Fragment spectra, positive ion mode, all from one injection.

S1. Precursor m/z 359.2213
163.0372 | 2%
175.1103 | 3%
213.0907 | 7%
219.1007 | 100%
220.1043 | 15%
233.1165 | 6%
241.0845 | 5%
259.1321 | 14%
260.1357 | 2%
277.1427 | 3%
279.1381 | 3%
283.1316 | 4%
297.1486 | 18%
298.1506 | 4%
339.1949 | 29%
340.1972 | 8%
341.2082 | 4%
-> Ion formula C22H31O4+; adduct and structure open. tR 397 s.
Peak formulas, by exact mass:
  213.0907 C14H13O2+
  219.1007 C13H15O3+
  233.1165 C14H17O3+
  259.1321 C16H19O3+
  297.1486 C19H21O3+

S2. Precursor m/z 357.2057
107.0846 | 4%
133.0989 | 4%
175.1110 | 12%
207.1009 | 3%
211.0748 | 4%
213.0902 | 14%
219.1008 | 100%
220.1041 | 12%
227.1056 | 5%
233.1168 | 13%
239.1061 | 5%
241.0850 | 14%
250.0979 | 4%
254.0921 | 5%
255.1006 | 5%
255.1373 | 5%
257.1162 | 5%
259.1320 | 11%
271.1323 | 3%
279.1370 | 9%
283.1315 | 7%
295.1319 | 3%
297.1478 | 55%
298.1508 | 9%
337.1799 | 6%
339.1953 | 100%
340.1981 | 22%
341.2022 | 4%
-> Ion formula C22H29O4+; adduct and structure open. tR 399 s.
Peak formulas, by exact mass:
  107.0846 C8H11+
  175.1110 C12H15O+
  213.0902 C14H13O2+
  219.1008 C13H15O3+
  227.1056 C15H15O2+
  233.1168 C14H17O3+
  239.1061 C16H15O2+
  241.0850 C15H13O3+
  255.1006 C16H15O3+
  255.1373 C17H19O2+
  257.1162 C16H17O3+
  259.1320 C16H19O3+
  279.1370 C19H19O2+
  283.1315 C18H19O3+
  297.1478 C19H21O3+
  339.1953 C22H27O3+

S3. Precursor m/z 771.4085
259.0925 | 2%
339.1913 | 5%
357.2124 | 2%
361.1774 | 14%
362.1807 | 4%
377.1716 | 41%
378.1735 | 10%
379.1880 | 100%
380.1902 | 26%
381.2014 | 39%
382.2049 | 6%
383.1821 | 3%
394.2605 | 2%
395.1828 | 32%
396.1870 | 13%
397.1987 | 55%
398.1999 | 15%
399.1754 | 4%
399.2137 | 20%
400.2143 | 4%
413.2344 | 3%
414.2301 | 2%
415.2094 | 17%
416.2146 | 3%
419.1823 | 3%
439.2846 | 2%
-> No confident match or formula. tR 399 s.

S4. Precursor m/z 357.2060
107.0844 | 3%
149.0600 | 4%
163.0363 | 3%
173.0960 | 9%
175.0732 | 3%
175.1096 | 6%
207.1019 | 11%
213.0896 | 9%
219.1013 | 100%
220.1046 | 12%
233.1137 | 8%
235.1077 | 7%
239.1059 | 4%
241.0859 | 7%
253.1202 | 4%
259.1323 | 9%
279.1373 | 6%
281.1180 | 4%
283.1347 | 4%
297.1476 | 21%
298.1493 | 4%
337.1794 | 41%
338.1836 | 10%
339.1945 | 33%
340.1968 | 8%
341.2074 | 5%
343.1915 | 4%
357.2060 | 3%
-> Ion formula C22H29O4+; adduct and structure open. tR 400 s.
Peak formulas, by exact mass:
  173.0960 C12H13O+
  175.1096 C12H15O+
  207.1019 C12H15O3+
  213.0896 C14H13O2+
  219.1013 C13H15O3+
  239.1059 C16H15O2+
  241.0859 C15H13O3+
  253.1202 C17H17O2+
  259.1323 C16H19O3+
  279.1373 C19H19O2+
  297.1476 C19H21O3+
  339.1945 C22H27O3+
  357.2060 C22H29O4+ precursor

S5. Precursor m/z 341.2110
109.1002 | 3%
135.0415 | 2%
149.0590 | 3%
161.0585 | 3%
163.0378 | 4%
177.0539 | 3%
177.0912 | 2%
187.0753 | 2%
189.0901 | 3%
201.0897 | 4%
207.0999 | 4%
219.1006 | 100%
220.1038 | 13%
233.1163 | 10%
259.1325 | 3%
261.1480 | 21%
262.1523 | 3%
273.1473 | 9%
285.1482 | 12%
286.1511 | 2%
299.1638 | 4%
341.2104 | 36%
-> Ion formula C22H29O3+; adduct and structure open. tR 403 s.
Peak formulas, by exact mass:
  219.1006 C13H15O3+
  233.1163 C14H17O3+
  261.1480 C16H21O3+
  273.1473 C17H21O3+
  285.1482 C18H21O3+
  299.1638 C19H23O3+
  341.2104 C22H29O3+ precursor

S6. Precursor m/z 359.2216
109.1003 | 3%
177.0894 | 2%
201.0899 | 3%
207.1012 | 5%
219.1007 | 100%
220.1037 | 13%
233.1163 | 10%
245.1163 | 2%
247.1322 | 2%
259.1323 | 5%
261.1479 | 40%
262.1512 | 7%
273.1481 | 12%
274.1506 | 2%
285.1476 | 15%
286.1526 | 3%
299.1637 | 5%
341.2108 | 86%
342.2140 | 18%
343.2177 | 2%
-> Tentative: Cannabidiolic acid (C22H30O4, [M+H]+), C=C(C)C1CCC(C)=CC1c1c(O)cc(CCCCC)c(C(=O)O)c1O, or a close isomer. tR 404 s.
Peak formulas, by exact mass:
  109.1003 C8H13+
  177.0894 C11H13O2+
  207.1012 C12H15O3+
  219.1007 C13H15O3+
  233.1163 C14H17O3+
  247.1322 C15H19O3+
  259.1323 C16H19O3+
  261.1479 C16H21O3+
  273.1481 C17H21O3+
  285.1476 C18H21O3+
  299.1637 C19H23O3+
  341.2108 C22H29O3+

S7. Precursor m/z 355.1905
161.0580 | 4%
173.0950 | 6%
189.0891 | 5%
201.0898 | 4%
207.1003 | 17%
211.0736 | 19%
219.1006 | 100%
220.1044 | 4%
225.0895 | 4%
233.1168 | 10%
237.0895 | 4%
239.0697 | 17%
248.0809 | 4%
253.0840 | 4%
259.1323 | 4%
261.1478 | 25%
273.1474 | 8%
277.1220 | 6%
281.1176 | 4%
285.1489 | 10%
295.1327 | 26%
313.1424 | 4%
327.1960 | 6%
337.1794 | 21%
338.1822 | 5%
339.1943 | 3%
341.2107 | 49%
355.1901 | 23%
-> Ion formula C22H27O4+; adduct and structure open. tR 404 s.
Peak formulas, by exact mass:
  173.0950 C12H13O+
  189.0891 C12H13O2+
  207.1003 C12H15O3+
  211.0736 C14H11O2+
  219.1006 C13H15O3+
  225.0895 C15H13O2+
  233.1168 C14H17O3+
  239.0697 C15H11O3+
  253.0840 C16H13O3+
  259.1323 C16H19O3+
  261.1478 C16H21O3+
  273.1474 C17H21O3+
  277.1220 C19H17O2+
  281.1176 C18H17O3+
  285.1489 C18H21O3+
  295.1327 C19H19O3+
  327.1960 C21H27O3+
  337.1794 C22H25O3+
  355.1901 C22H27O4+ precursor

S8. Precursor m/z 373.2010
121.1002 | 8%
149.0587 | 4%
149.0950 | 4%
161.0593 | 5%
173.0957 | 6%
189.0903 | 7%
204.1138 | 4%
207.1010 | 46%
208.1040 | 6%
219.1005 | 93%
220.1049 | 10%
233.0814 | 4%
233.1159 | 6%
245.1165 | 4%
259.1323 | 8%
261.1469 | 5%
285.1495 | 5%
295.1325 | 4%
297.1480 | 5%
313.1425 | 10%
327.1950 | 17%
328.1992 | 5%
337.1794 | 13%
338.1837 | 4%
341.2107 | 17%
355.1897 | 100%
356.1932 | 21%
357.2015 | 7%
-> Ion formula C22H29O5+; adduct and structure open. tR 404 s.
Peak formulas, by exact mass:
  121.1002 C9H13+
  149.0587 C9H9O2+
  149.0950 C10H13O+
  161.0593 C10H9O2+
  173.0957 C12H13O+
  189.0903 C12H13O2+
  207.1010 C12H15O3+
  219.1005 C13H15O3+
  233.1159 C14H17O3+
  259.1323 C16H19O3+
  261.1469 C16H21O3+
  297.1480 C19H21O3+
  313.1425 C19H21O4+
  327.1950 C21H27O3+
  337.1794 C22H25O3+
  355.1897 C22H27O4+

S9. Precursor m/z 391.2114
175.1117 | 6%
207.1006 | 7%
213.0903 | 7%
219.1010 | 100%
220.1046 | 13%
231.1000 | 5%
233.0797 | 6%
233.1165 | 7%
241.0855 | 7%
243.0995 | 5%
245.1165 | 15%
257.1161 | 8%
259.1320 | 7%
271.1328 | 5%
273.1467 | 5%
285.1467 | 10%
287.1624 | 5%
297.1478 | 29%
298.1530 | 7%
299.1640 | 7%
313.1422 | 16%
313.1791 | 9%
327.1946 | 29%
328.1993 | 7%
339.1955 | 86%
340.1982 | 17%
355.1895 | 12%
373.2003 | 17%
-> Ion formula C22H31O6+; adduct and structure open. tR 405 s.
Peak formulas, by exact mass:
  175.1117 C12H15O+
  207.1006 C12H15O3+
  213.0903 C14H13O2+
  219.1010 C13H15O3+
  231.1000 C14H15O3+
  233.0797 C13H13O4+
  233.1165 C14H17O3+
  243.0995 C15H15O3+
  245.1165 C15H17O3+
  257.1161 C16H17O3+
  259.1320 C16H19O3+
  271.1328 C17H19O3+
  273.1467 C17H21O3+
  285.1467 C18H21O3+
  287.1624 C18H23O3+
  297.1478 C19H21O3+
  299.1640 C19H23O3+
  313.1422 C19H21O4+
  313.1791 C20H25O3+
  327.1946 C21H27O3+
  355.1895 C22H27O4+
  373.2003 C22H29O5+

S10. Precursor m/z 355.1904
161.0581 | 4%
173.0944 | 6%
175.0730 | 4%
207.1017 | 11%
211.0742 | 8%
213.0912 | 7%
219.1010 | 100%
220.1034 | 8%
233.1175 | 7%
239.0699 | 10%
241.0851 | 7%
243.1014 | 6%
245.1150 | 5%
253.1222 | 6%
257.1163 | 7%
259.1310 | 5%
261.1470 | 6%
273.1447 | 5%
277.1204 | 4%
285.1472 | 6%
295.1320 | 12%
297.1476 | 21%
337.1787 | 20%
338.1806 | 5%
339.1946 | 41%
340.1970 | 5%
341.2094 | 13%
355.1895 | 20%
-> Tentative composition C22H27O4+. tR 405 s.
Peak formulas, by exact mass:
  161.0581 C10H9O2+
  173.0944 C12H13O+
  207.1017 C12H15O3+
  211.0742 C14H11O2+
  213.0912 C14H13O2+
  219.1010 C13H15O3+
  233.1175 C14H17O3+
  239.0699 C15H11O3+
  241.0851 C15H13O3+
  243.1014 C15H15O3+
  245.1150 C15H17O3+
  253.1222 C17H17O2+
  257.1163 C16H17O3+
  259.1310 C16H19O3+
  261.1470 C16H21O3+
  285.1472 C18H21O3+
  295.1320 C19H19O3+
  297.1476 C19H21O3+
  337.1787 C22H25O3+
  355.1895 C22H27O4+ precursor

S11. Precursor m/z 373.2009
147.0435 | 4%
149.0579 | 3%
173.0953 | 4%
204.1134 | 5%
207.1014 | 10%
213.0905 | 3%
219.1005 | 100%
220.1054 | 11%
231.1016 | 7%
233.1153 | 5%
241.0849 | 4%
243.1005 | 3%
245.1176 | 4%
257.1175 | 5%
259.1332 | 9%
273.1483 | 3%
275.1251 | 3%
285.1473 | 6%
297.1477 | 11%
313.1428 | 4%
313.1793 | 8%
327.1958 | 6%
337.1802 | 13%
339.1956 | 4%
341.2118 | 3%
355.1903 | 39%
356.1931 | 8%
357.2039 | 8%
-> Ion formula C22H29O5+; adduct and structure open. tR 405 s.
Peak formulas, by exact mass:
  207.1014 C12H15O3+
  219.1005 C13H15O3+
  231.1016 C14H15O3+
  233.1153 C14H17O3+
  245.1176 C15H17O3+
  257.1175 C16H17O3+
  259.1332 C16H19O3+
  285.1473 C18H21O3+
  297.1477 C19H21O3+
  313.1428 C19H21O4+
  313.1793 C20H25O3+
  327.1958 C21H27O3+
  337.1802 C22H25O3+
  355.1903 C22H27O4+

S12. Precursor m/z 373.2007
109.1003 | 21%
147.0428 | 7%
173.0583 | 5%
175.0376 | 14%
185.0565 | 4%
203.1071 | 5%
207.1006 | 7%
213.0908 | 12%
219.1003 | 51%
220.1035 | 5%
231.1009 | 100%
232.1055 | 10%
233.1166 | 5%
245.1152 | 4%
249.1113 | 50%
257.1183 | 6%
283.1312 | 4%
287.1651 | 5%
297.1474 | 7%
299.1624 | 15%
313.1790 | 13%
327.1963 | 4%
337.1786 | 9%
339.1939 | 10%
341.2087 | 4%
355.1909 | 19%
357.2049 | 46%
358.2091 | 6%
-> Ion formula C22H29O5+; adduct and structure open. tR 407 s.
Peak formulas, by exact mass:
  109.1003 C8H13+
  147.0428 C9H7O2+
  173.0583 C11H9O2+
  175.0376 C10H7O3+
  207.1006 C12H15O3+
  213.0908 C14H13O2+
  219.1003 C13H15O3+
  231.1009 C14H15O3+
  233.1166 C14H17O3+
  245.1152 C15H17O3+
  249.1113 C14H17O4+
  283.1312 C18H19O3+
  297.1474 C19H21O3+
  299.1624 C19H23O3+
  313.1790 C20H25O3+
  337.1786 C22H25O3+
  355.1909 C22H27O4+

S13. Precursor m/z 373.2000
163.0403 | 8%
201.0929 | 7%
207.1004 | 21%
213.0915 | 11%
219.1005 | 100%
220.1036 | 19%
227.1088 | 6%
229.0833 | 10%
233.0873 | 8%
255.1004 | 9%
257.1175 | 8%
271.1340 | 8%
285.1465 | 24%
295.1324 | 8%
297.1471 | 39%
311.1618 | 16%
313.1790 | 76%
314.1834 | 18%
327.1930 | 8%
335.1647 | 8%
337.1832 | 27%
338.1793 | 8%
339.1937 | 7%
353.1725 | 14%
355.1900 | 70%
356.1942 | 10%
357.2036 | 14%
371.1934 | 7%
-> Ion formula C22H29O5+; adduct and structure open. tR 414 s.
Peak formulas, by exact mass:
  207.1004 C12H15O3+
  219.1005 C13H15O3+
  229.0833 C14H13O3+
  255.1004 C16H15O3+
  257.1175 C16H17O3+
  285.1465 C18H21O3+
  295.1324 C19H19O3+
  297.1471 C19H21O3+
  311.1618 C20H23O3+
  313.1790 C20H25O3+
  327.1930 C21H27O3+
  355.1900 C22H27O4+

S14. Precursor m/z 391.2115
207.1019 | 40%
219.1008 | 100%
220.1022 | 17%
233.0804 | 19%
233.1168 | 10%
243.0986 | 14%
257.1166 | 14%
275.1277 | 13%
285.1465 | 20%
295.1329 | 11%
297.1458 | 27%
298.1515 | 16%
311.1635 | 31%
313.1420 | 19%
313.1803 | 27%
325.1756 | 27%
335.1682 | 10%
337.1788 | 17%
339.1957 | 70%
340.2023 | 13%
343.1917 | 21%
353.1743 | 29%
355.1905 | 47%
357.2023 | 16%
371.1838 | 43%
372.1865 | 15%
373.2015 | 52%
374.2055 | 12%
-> Ion formula C22H31O6+; adduct and structure open. tR 415 s.
Peak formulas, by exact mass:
  207.1019 C12H15O3+
  219.1008 C13H15O3+
  233.0804 C13H13O4+
  233.1168 C14H17O3+
  243.0986 C15H15O3+
  257.1166 C16H17O3+
  275.1277 C16H19O4+
  285.1465 C18H21O3+
  295.1329 C19H19O3+
  297.1458 C19H21O3+
  311.1635 C20H23O3+
  313.1420 C19H21O4+
  313.1803 C20H25O3+
  325.1756 C21H25O3+
  337.1788 C22H25O3+
  355.1905 C22H27O4+
  373.2015 C22H29O5+

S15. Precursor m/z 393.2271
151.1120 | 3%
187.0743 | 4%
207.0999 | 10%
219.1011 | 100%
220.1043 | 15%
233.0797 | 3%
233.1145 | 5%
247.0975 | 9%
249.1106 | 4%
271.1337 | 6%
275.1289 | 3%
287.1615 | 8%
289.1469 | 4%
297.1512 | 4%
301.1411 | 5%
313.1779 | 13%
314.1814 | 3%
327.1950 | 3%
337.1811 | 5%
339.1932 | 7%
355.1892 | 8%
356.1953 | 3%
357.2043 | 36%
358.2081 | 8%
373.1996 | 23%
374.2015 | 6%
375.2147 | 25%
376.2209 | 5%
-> Ion C22H33O6+, likely [M+H]+ of C22H32O6; structure open. tR 420 s.
Peak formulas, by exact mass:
  207.0999 C12H15O3+
  219.1011 C13H15O3+
  233.1145 C14H17O3+
  287.1615 C18H23O3+
  313.1779 C20H25O3+
  339.1932 C22H27O3+
  357.2043 C22H29O4+
  375.2147 C22H31O5+

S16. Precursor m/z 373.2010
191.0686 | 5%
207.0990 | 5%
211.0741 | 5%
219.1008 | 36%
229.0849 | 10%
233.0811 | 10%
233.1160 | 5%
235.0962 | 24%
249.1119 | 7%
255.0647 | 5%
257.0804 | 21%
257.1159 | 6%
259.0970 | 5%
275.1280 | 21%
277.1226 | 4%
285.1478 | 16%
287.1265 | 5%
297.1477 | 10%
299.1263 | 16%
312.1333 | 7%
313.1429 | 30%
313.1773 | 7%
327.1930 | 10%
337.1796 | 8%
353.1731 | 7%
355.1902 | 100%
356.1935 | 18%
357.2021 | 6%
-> Ion formula C22H29O5+; adduct and structure open. tR 425 s.
Peak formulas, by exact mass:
  191.0686 C11H11O3+
  207.0990 C12H15O3+
  211.0741 C14H11O2+
  219.1008 C13H15O3+
  229.0849 C14H13O3+
  233.0811 C13H13O4+
  233.1160 C14H17O3+
  235.0962 C13H15O4+
  249.1119 C14H17O4+
  257.0804 C15H13O4+
  257.1159 C16H17O3+
  259.0970 C15H15O4+
  275.1280 C16H19O4+
  277.1226 C19H17O2+
  285.1478 C18H21O3+
  287.1265 C17H19O4+
  297.1477 C19H21O3+
  299.1263 C18H19O4+
  313.1429 C19H21O4+
  313.1773 C20H25O3+
  327.1930 C21H27O3+
  337.1796 C22H25O3+
  355.1902 C22H27O4+

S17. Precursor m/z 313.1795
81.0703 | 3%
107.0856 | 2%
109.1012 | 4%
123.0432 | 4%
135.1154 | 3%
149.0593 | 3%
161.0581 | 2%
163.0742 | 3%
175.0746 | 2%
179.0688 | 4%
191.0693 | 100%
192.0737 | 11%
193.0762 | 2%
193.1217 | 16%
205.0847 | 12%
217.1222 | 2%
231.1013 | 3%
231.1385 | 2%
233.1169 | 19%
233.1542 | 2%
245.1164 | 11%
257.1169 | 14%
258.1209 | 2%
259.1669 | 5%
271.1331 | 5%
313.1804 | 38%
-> Ion formula C20H25O3+; adduct and structure open. tR 428 s.
Peak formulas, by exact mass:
  123.0432 C7H7O2+
  191.0693 C11H11O3+
  193.1217 C12H17O2+
  205.0847 C12H13O3+
  233.1169 C14H17O3+
  245.1164 C15H17O3+
  257.1169 C16H17O3+
  259.1669 C17H23O2+
  271.1331 C17H19O3+
  313.1804 C20H25O3+ precursor
Ranked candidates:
  Cannabidivarinic acid, C=C(C)C1CCC(C)=CC1c1c(O)cc(CCC)c(C(=O)O)c1O as [M+H-H2O]+ 15%
  C=C(C)C1CCC(C)=CC1c1c(O)cc(C=CC(C)=O)cc1O as [M+H]+ 15%
  CCCc1cc2c(c(O)c1C(=O)O)C1C=C(C)CCC1C(C)(C)O2 as [M+H-H2O]+ 5%
  not listed 65%

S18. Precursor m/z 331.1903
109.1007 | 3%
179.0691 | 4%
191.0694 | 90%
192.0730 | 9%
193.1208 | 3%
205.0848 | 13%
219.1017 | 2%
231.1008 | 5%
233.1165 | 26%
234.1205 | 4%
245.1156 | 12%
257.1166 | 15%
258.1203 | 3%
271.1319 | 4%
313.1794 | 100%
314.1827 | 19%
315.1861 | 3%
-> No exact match. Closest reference: Cannabidiolic acid, C=C(C)C1CCC(C)=CC1c1c(O)cc(CCCCC)c(C(=O)O)c1O ([M+H]+ 359.2217), shifted by -28.0313 (-C2H4). Ion C20H27O4+, neutral C20H26O4. Treat the relationship as a lead only. tR 428 s.
Peak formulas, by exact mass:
  109.1007 C8H13+
  179.0691 C10H11O3+
  191.0694 C11H11O3+
  193.1208 C12H17O2+
  205.0848 C12H13O3+
  219.1017 C13H15O3+
  233.1165 C14H17O3+
  245.1156 C15H17O3+
  257.1166 C16H17O3+
  271.1319 C17H19O3+
  313.1794 C20H25O3+

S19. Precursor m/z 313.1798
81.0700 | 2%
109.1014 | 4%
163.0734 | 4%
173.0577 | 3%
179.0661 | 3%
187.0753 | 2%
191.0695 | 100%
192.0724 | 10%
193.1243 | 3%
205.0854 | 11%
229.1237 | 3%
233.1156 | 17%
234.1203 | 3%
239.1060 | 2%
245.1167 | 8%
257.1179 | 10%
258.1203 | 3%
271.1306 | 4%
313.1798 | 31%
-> Ion formula C20H25O3+; adduct and structure open. tR 431 s.
Peak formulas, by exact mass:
  109.1014 C8H13+
  191.0695 C11H11O3+
  205.0854 C12H13O3+
  233.1156 C14H17O3+
  245.1167 C15H17O3+
  271.1306 C17H19O3+
  313.1798 C20H25O3+ precursor
Ranked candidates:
  Cannabidivarinic acid, C=C(C)C1CCC(C)=CC1c1c(O)cc(CCC)c(C(=O)O)c1O as [M+H-H2O]+ 8%
  C=C(C)C1CCC(C)=CC1c1c(O)cc(C=CC(C)=O)cc1O as [M+H]+ 8%
  CCCc1cc2c(c(O)c1C(=O)O)C1C=C(C)CCC1C(C)(C)O2 as [M+H-H2O]+ 5%
  not listed 79%

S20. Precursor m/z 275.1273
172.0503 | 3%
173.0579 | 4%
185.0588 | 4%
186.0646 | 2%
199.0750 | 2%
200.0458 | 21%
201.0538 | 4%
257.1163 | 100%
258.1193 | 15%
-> Ion C16H19O4+, likely [M+H]+ of C16H18O4; structure open. tR 431 s.
Peak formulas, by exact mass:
  185.0588 C12H9O2+
  200.0458 C12H8O3+•
  201.0538 C12H9O3+
  257.1163 C16H17O3+

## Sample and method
Source given for the study: food metagenome
Acquired on: maXis
Material: food and beverage
Method: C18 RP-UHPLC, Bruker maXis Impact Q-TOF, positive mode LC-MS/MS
Extract: ethanol
Dataset: Global Foodomics dataset 3500
